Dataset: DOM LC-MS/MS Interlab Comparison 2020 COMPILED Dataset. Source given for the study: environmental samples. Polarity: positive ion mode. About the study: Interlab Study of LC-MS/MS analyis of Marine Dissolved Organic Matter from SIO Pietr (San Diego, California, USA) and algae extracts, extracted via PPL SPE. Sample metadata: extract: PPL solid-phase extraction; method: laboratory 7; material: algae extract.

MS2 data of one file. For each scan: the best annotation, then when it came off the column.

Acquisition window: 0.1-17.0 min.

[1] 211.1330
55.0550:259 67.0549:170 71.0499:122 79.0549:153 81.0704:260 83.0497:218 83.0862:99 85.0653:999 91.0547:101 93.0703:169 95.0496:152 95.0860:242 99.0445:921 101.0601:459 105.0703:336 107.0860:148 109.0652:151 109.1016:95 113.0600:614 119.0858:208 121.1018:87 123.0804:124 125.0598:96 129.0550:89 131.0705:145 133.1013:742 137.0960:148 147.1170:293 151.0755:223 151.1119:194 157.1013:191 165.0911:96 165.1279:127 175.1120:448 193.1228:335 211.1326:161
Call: Ion formula C12H19O3+; adduct and structure open. (p = 1.00). Elutes at 7.5 min.
Fragment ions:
211.1326 precursor
193.1228 C12H17O2+ loss of H2O
175.1120 C12H15O+ loss of 2 H2O
165.1279 C11H17O+ loss of CH2O2
165.0911 C10H13O2+ loss of C2H6O
157.1013 C12H13+ loss of 3 H2O
151.1119 C10H15O+ loss of C2H4O2
151.0755 C9H11O2+ loss of C3H8O
147.1170 C11H15+ loss of CH2O2 + H2O
137.0960 C9H13O+ loss of C3H6O2
133.1013 C10H13+ loss of C2H6O3
131.0705 C6H11O3+ loss of C6H8
129.0550 C6H9O3+ loss of C6H10
125.0598 C7H9O2+ loss of C5H10O
123.0804 C8H11O+ loss of C4H8O2
121.1018 C9H13+ loss of C3H6O3
119.0858 C9H11+ loss of C3H8O3
113.0600 C6H9O2+ loss of C6H10O
109.1016 C8H13+ loss of C4H6O3
109.0652 C7H9O+ loss of C5H10O2
107.0860 C8H11+ loss of C4H8O3
105.0703 C8H9+ loss of C4H10O3
101.0601 C5H9O2+ loss of C7H10O
99.0445 C5H7O2+ loss of C7H12O
95.0860 C7H11+ loss of C5H8O3
95.0496 C6H7O+ loss of C6H12O2
93.0703 C7H9+ loss of C5H10O3
91.0547 C7H7+ loss of C5H12O3
85.0653 C5H9O+ loss of C7H10O2
83.0862 C6H11+ loss of C6H8O3
83.0497 C5H7O+ loss of C7H12O2
81.0704 C6H9+ loss of C6H10O3
79.0549 C6H7+ loss of C6H12O3
71.0499 C4H7O+ loss of C8H12O2
67.0549 C5H7+ loss of C7H12O3
55.0550 C4H7+ loss of C8H12O3

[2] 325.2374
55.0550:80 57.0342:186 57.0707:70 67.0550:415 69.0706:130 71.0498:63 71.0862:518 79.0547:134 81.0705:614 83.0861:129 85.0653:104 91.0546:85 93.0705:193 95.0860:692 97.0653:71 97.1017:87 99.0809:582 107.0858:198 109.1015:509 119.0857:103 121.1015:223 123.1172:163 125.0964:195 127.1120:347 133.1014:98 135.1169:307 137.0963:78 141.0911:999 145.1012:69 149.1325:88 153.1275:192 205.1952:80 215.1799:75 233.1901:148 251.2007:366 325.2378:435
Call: Ion formula C19H33O4+; adduct and structure open. (p = 0.99). Elutes at 7.9 min.
Fragment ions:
325.2378 precursor
251.2007 C16H27O2+ loss of C3H6O2
233.1901 C16H25O+ loss of C3H8O3
215.1799 C16H23+ loss of C3H10O4
205.1952 C15H25+ loss of C4H8O4
153.1275 C10H17O+ loss of C9H16O3
149.1325 C11H17+ loss of C8H16O4
145.1012 C11H13+ loss of C8H20O4
141.0911 C8H13O2+ loss of C11H20O2
137.0963 C9H13O+ loss of C10H20O3
135.1169 C10H15+ loss of C9H18O4
133.1014 C10H13+ loss of C9H20O4
127.1120 C8H15O+ loss of C11H18O3
125.0964 C8H13O+
123.1172 C9H15+
121.1015 C9H13+
119.0857 C9H11+
109.1015 C8H13+
107.0858 C8H11+
99.0809 C6H11O+
97.1017 C7H13+
97.0653 C6H9O+
95.0860 C7H11+
93.0705 C7H9+
91.0546 C7H7+
85.0653 C5H9O+
83.0861 C6H11+
81.0705 C6H9+
79.0547 C6H7+
71.0862 C5H11+
71.0498 C4H7O+
69.0706 C5H9+
67.0550 C5H7+
57.0707 C4H9+
57.0342 C3H5O+
55.0550 C4H7+

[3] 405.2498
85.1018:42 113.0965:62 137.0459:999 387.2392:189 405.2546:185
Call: Likely formula C21H32N4O4 ([M+H]+, ion C21H33N4O4+). (p = 0.80). Elutes at 8.1 min.
Fragment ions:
405.2546 precursor
387.2392 C21H31N4O3+ loss of H2O
137.0459 C5H5N4O+
113.0965 C7H13O+
85.1018 C6H13+
Ranked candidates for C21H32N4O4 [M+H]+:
O=C(O)CCCCCCCCCCCCCCC(=O)n1cnc2c(=O)[nH]cnc21 (in silico), p=7%
CCCCCCC(C(=O)CCCCCCCC(=O)O)n1cnc2c(=O)[nH]cnc21 (in silico), p=3%
something else, p=90%

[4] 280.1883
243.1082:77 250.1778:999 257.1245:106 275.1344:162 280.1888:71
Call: Likely formula C14H27NO3 ([M+Na]+, ion C14H27NNaO3+). This ion alone may not settle the call. (p = 0.90). Elutes at 7.9 min.
Fragment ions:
280.1888 precursor
250.1778 C13H25NNaO2+ loss of CH2O

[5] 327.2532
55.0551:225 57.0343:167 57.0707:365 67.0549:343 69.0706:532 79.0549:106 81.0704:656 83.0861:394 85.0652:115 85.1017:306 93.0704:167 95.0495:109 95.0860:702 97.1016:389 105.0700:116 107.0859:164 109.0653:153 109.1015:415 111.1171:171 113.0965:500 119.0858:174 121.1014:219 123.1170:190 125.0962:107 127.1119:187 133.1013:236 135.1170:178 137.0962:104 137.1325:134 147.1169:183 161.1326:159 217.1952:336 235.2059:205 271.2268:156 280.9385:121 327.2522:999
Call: Ion formula C19H35O4+; adduct and structure open. (p = 0.99). Elutes at 8.3 min.
Fragment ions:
327.2522 precursor
271.2268 C16H31O3+ loss of C3H4O
235.2059 C16H27O+ loss of C3H8O3
217.1952 C16H25+ loss of C3H10O4
161.1326 C12H17+ loss of C7H18O4
147.1169 C11H15+ loss of C8H20O4
137.1325 C10H17+ loss of C9H18O4
137.0962 C9H13O+ loss of C10H22O3
135.1170 C10H15+ loss of C9H20O4
133.1013 C10H13+ loss of C9H22O4
127.1119 C8H15O+
125.0962 C8H13O+
123.1170 C9H15+
121.1014 C9H13+
119.0858 C9H11+
113.0965 C7H13O+
111.1171 C8H15+
109.1015 C8H13+
109.0653 C7H9O+
107.0859 C8H11+
105.0700 C8H9+
97.1016 C7H13+
95.0860 C7H11+
95.0495 C6H7O+
93.0704 C7H9+
85.1017 C6H13+
85.0652 C5H9O+
83.0861 C6H11+
81.0704 C6H9+
79.0549 C6H7+
69.0706 C5H9+
67.0549 C5H7+
57.0707 C4H9+
57.0343 C3H5O+
55.0551 C4H7+

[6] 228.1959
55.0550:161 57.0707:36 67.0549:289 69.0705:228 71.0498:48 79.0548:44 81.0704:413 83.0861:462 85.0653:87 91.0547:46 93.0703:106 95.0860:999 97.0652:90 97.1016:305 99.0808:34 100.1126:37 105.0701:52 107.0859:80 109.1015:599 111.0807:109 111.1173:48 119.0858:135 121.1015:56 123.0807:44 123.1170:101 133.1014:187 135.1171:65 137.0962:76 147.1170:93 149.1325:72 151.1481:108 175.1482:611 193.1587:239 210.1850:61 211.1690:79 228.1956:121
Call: Ion formula C13H26NO2+; adduct and structure open. (p = 1.00). Elutes at 7.9 min.
Fragment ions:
228.1956 precursor
211.1690 C13H23O2+ loss of NH3
210.1850 C13H24NO+ loss of H2O
193.1587 C13H21O+ loss of H2O + NH3
175.1482 C13H19+ loss of 2 H2O + NH3
151.1481 C11H19+ loss of C2H7NO2
149.1325 C11H17+ loss of C2H9NO2
147.1170 C11H15+ loss of C2H11NO2
135.1171 C10H15+ loss of C3H11NO2
133.1014 C10H13+ loss of C3H13NO2
123.1170 C9H15+ loss of C4H11NO2
123.0807 C8H11O+ loss of C5H15NO
121.1015 C9H13+ loss of C4H13NO2
119.0858 C9H11+ loss of C4H15NO2
111.1173 C8H15+ loss of C5H11NO2
111.0807 C7H11O+ loss of C6H15NO
109.1015 C8H13+ loss of C5H13NO2
107.0859 C8H11+ loss of C5H15NO2
105.0701 C8H9+ loss of C5H17NO2
97.1016 C7H13+ loss of C6H13NO2
97.0652 C6H9O+ loss of C7H17NO
95.0860 C7H11+ loss of C6H15NO2
93.0703 C7H9+ loss of C6H17NO2
91.0547 C7H7+ loss of C6H19NO2
85.0653 C5H9O+ loss of C8H17NO
83.0861 C6H11+ loss of C7H15NO2
81.0704 C6H9+ loss of C7H17NO2
79.0548 C6H7+ loss of C7H19NO2
71.0498 C4H7O+ loss of C9H19NO
69.0705 C5H9+ loss of C8H17NO2
67.0549 C5H7+ loss of C8H19NO2
55.0550 C4H7+ loss of C9H19NO2

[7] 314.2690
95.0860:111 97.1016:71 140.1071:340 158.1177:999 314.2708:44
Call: Ion formula C18H36NO3+; adduct and structure open. (p = 1.00). Elutes at 8.0 min.
Fragment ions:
314.2708 precursor
158.1177 C8H16NO2+ loss of C10H20O
140.1071 C8H14NO+ loss of C10H22O2
97.1016 C7H13+
95.0860 C7H11+

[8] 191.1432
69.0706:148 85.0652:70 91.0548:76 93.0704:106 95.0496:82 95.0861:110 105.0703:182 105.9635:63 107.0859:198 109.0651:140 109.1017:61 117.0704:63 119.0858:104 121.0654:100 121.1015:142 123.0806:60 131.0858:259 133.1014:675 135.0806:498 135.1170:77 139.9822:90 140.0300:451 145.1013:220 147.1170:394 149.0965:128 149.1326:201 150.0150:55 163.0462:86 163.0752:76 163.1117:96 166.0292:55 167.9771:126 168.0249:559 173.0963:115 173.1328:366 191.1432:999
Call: Ion formula C13H19O+; adduct and structure open. (p = 1.00). Elutes at 8.3 min.
Fragment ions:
191.1432 precursor
173.1328 C13H17+ loss of H2O
163.1117 C11H15O+ loss of C2H4
149.1326 C11H17+ loss of C2H2O
149.0965 C10H13O+ loss of C3H6
147.1170 C11H15+ loss of C2H4O
145.1013 C11H13+ loss of C2H6O
135.1170 C10H15+ loss of C3H4O
135.0806 C9H11O+ loss of C4H8
133.1014 C10H13+ loss of C3H6O
131.0858 C10H11+ loss of C3H8O
123.0806 C8H11O+ loss of C5H8
121.1015 C9H13+ loss of C4H6O
121.0654 C8H9O+ loss of C5H10
119.0858 C9H11+ loss of C4H8O
117.0704 C9H9+ loss of C4H10O
109.1017 C8H13+ loss of C5H6O
109.0651 C7H9O+ loss of C6H10
107.0859 C8H11+ loss of C5H8O
105.0703 C8H9+ loss of C5H10O
95.0861 C7H11+ loss of C6H8O
95.0496 C6H7O+ loss of C7H12
93.0704 C7H9+ loss of C6H10O
91.0548 C7H7+ loss of C6H12O
85.0652 C5H9O+ loss of C8H10
69.0706 C5H9+ loss of C8H10O
Ranked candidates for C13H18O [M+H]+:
4-(2,6,6-trimethylcyclohex-2-en-1-ylidene)but-3-en-2-one, CC(=O)C=C=C1C(C)=CCCC1(C)C, p=24%
4-(6,6-dimethyl-2-bicyclo[3.1.1]hept-2-enyl)but-3-en-2-one, CC(=O)C=CC1=CCC2CC1C2(C)C, p=8%
something else, p=68%

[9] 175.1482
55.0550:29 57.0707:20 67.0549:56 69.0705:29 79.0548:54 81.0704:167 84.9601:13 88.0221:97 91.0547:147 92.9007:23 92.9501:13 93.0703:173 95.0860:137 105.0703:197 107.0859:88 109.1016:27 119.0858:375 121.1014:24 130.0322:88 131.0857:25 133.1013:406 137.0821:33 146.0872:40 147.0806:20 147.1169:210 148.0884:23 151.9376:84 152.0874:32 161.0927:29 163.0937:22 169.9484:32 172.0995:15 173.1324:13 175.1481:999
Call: Ion formula C13H19+; adduct and structure open. May be an in-source fragment. (p = 1.00). Elutes at 8.0 min.
Fragment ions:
175.1481 precursor
147.1169 C11H15+ loss of C2H4
133.1013 C10H13+ loss of C3H6
131.0857 C10H11+ loss of C3H8
121.1014 C9H13+ loss of C4H6
119.0858 C9H11+ loss of C4H8
109.1016 C8H13+ loss of C5H6
107.0859 C8H11+ loss of C5H8
105.0703 C8H9+ loss of C5H10
95.0860 C7H11+ loss of C6H8
93.0703 C7H9+ loss of C6H10
91.0547 C7H7+ loss of C6H12
81.0704 C6H9+ loss of C7H10
79.0548 C6H7+ loss of C7H12
69.0705 C5H9+ loss of C8H10
67.0549 C5H7+ loss of C8H12
57.0707 C4H9+ loss of C9H10
55.0550 C4H7+ loss of C9H12

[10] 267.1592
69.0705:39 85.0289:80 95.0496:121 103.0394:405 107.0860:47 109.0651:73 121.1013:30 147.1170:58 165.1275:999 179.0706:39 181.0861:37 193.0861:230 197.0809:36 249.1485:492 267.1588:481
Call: Ion formula C15H23O4+; adduct and structure open. (p = 1.00). Elutes at 8.3 min.
Fragment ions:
267.1588 precursor
249.1485 C15H21O3+ loss of H2O
193.0861 C11H13O3+ loss of C4H10O
165.1275 C11H17O+ loss of C4H6O3
147.1170 C11H15+ loss of C4H8O4
109.0651 C7H9O+ loss of C8H14O3
107.0860 C8H11+ loss of C7H12O4
103.0394 C4H7O3+ loss of C11H16O
95.0496 C6H7O+ loss of C9H16O3
85.0289 C4H5O2+ loss of C11H18O2
